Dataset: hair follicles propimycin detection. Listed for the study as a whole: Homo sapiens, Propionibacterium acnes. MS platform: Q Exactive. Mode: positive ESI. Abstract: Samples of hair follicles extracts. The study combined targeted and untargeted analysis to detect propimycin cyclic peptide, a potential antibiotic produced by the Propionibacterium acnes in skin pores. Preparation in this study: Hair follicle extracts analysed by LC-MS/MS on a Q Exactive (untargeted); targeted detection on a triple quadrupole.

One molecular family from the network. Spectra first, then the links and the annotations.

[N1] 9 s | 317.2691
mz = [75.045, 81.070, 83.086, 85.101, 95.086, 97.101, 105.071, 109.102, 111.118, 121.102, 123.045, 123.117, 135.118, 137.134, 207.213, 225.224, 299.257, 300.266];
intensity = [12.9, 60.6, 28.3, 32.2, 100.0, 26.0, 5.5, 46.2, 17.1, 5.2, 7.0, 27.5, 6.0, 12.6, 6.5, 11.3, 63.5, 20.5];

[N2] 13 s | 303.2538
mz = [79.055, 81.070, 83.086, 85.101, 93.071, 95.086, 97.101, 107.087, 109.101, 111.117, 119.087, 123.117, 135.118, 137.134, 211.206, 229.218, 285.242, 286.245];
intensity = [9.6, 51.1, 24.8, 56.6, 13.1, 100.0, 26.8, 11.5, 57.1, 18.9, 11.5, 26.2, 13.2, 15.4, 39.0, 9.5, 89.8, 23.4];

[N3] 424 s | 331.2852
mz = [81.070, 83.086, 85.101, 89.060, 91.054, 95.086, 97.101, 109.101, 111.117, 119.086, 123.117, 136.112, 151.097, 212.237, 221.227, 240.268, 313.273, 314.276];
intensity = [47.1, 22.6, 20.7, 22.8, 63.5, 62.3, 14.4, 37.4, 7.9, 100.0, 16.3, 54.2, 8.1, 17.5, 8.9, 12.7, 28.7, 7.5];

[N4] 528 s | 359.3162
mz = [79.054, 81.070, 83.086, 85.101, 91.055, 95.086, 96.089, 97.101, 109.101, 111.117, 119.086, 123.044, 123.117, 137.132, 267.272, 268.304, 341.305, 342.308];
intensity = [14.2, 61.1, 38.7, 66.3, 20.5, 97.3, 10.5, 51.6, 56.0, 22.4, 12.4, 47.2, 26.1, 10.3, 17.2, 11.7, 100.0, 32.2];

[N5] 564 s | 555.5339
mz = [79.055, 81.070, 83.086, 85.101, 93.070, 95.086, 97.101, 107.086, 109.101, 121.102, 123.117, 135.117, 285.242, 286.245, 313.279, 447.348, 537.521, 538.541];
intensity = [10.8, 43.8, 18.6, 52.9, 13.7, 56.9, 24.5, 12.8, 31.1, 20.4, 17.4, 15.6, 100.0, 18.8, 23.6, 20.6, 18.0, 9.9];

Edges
N4 vs N2: delta m/z 56.062, +C4H8
N4 vs N1: delta m/z 42.047, +C3H6
N4 vs N3: delta m/z 28.031, +C2H4
N5 vs N2: delta m/z 252.280, +C18H36

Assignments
N4: Level 3: C21H42O4 | [M+H]+ | MG 18:0 or isomer. Compound class: monoacylglycerol.
N2: Level 3: C17H34O4 | [M+H]+ | MG 14:0 or isomer. The spectrum gives chain length, not branching or attachment site. (monoacylglycerol)
N1: Lipid MG 15:0 (C18H36O4, [M+H]+); chains and positions are not fixed.
N3: Propagated from N4 (-C2H4): C19H38O4 as [M+H]+. Probably C2H4 fewer (chain two carbons shorter); the site is not known.
N5: Fragment formulas: 285.242 C17H33O3+, 95.086 C7H11+, 85.101 C6H13+. Ion formula probably C35H71O4+.
